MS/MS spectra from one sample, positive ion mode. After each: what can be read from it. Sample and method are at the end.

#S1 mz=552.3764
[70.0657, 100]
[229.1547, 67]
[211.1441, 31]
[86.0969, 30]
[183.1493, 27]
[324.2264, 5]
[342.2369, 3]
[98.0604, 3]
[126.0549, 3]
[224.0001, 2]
Ion C28H50N5O6+, likely [M+H]+ of C28H49N5O6; structure open. Likely class: Carboxylic acids and derivatives. Retention time: 2.6 min.
Assigned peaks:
70.0657 C4H8N+
86.0969 C5H12N+
183.1493 C10H19N2O+
211.1441 C11H19N2O2+
229.1547 C11H21N2O3+
Chance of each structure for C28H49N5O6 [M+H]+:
CC(C)CC(N)C(=O)N1CCCC1C(=O)NC(CC(C)C)C(=O)N1CCCC1C(=O)NC(CC(C)C)C(=O)O: 0.22
CCC(C)C(N)C(=O)N1CCCC1C(=O)NC(C(=O)N1CCCC1C(=O)NC(C(=O)O)C(C)CC)C(C)CC (in silico): 0.14
not listed: 0.64

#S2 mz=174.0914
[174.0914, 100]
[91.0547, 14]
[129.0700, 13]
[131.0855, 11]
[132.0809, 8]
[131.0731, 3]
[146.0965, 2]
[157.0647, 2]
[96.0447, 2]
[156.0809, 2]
The ion is C11H12NO+. Retention time: 2.6 min.
Assigned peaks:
91.0547 C7H7+ (C4H5NO lost)
96.0447 C5H6NO+ (C6H6 lost)
129.0700 C10H9+ (CH3NO lost)
131.0855 C10H11+ (HNCO lost)
132.0809 C9H10N+ (C2H2O lost)
146.0965 C10H12N+ (CO lost)
156.0809 C11H10N+ (H2O lost)
157.0647 C11H9O+ (NH3 lost)
174.0914 C11H12NO+ precursor

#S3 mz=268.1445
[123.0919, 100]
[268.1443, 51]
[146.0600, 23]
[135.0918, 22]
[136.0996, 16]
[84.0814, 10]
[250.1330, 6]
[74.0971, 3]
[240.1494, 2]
Ion C16H18N3O+, likely [M+H]+ of C16H17N3O; structure open. Retention time: 2.6 min.
Assigned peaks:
84.0814 C5H10N+
123.0919 C7H11N2+
135.0918 C8H11N2+
136.0996 C8H12N2+•
146.0600 C9H8NO+
268.1443 C16H18N3O+ precursor

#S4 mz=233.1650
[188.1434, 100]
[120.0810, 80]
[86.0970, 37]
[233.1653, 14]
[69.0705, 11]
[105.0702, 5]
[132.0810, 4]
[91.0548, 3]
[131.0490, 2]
The ion is C14H21N2O+. Likely class: Carboxylic acids and derivatives. Retention time: 2.6 min.
Assigned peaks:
69.0705 C5H9+
86.0970 C5H12N+
105.0702 C8H9+
120.0810 C8H10N+
132.0810 C9H10N+
188.1434 C13H18N+ (CH3NO lost)
233.1653 C14H21N2O+ precursor

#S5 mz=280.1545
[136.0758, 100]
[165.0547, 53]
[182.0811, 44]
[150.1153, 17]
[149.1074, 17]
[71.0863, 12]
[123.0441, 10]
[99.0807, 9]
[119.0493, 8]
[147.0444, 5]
Level 2: C15H21NO4 | [M+H]+ | CCCCCC(=O)NC(Cc1ccc(O)cc1)C(=O)O. Retention time: 2.7 min.
Assigned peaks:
71.0863 C5H11+
99.0807 C6H11O+
119.0493 C8H7O+
123.0441 C7H7O2+
136.0758 C8H10NO+ tyrosine immonium
147.0444 C9H7O2+
165.0547 C9H9O3+
182.0811 C9H12NO3+ (C6H10O lost)

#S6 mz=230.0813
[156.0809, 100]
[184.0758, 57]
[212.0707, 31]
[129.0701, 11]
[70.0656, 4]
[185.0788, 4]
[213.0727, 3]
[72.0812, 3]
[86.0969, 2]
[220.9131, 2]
Level 4: C13H11NO3 | [M+H]+. Retention time: 2.7 min.
Assigned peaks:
129.0701 C10H9+
156.0809 C11H10N+ (C2H2O3 lost)
184.0758 C12H10NO+ (CH2O2 lost)
212.0707 C13H10NO2+ (H2O lost)

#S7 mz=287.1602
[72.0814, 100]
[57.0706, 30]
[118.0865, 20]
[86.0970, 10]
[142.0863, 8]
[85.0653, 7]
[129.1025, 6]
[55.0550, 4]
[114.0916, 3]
Ion C13H23N2O5+, likely [M+H]+ of C13H22N2O5; structure open. Likely class: Carboxylic acids and derivatives. Retention time: 2.7 min.
Assigned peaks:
55.0550 C4H7+
57.0706 C4H9+
72.0814 C4H10N+
85.0653 C5H9O+
86.0970 C5H12N+
118.0865 C5H12NO2+
129.1025 C6H13N2O+
142.0863 C7H12NO2+

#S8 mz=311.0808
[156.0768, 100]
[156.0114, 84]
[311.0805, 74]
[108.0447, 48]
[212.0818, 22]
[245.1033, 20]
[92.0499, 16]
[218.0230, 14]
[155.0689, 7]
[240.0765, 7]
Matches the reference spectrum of Sulfadimethoxine. Formula C12H14N4O4S, ion [M+H]+, structure COc1cc(NS(=O)(=O)c2ccc(N)cc2)nc(OC)n1. The isomer Sulfadoxine (COc1ncnc(NS(=O)(=O)c2ccc(N)cc2)c1OC) fits about as well. Compound class: Benzenoids / Benzene and substituted derivatives. Retention time: 2.7 min.
Assigned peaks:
92.0499 C6H6N+
108.0447 C6H6NO+
156.0114 C6H6NO2S+
156.0768 C6H10N3O2+
218.0230 C6H8N3O4S+ (C6H7N lost)
245.1033 C12H13N4O2+ (H2O2S lost)
311.0805 C12H15N4O4S+ precursor

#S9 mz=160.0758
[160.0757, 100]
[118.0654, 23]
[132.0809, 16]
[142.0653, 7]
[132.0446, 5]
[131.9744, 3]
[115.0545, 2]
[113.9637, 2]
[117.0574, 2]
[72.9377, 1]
The ion is C10H10NO+. Retention time: 2.7 min.
Assigned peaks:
115.0545 C9H7+ (CH3NO lost)
118.0654 C8H8N+ (C2H2O lost)
132.0446 C8H6NO+ (C2H4 lost)
132.0809 C9H10N+ (CO lost)
142.0653 C10H8N+ (H2O lost)
160.0757 C10H10NO+ precursor

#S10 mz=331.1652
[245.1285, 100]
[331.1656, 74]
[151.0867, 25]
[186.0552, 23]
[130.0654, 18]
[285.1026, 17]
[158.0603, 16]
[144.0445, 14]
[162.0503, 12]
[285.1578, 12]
The ion is C18H23N2O4+. Retention time: 2.7 min.
Assigned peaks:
130.0654 C9H8N+
144.0445 C9H6NO+
151.0867 C8H11N2O+
158.0603 C10H8NO+
186.0552 C11H8NO2+
245.1285 C14H17N2O2+ (C4H6O2 lost)
331.1656 C18H23N2O4+ precursor

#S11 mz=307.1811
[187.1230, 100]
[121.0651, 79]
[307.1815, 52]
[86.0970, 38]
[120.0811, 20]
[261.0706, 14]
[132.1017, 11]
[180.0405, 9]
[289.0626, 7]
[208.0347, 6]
The ion is C20H23N2O+. Retention time: 2.7 min.
Assigned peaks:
86.0970 C5H12N+
120.0811 C8H10N+
121.0651 C8H9O+
187.1230 C12H15N2+
307.1815 C20H23N2O+ precursor

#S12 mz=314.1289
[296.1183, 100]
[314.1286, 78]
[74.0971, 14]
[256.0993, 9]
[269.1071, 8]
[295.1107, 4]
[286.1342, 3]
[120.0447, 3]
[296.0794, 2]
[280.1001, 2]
Ion C20H16N3O+, likely [M+H]+ of C20H15N3O; structure open. Retention time: 2.7 min.
Assigned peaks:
269.1071 C19H13N2+ (CH3NO lost)
296.1183 C20H14N3+ (H2O lost)
314.1286 C20H16N3O+ precursor

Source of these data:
Organism: Bacillus subtilis
Sample metadata: treatment: sulfamethoxazole
Dataset: ChemProp2-Xenobiotic Metabolism
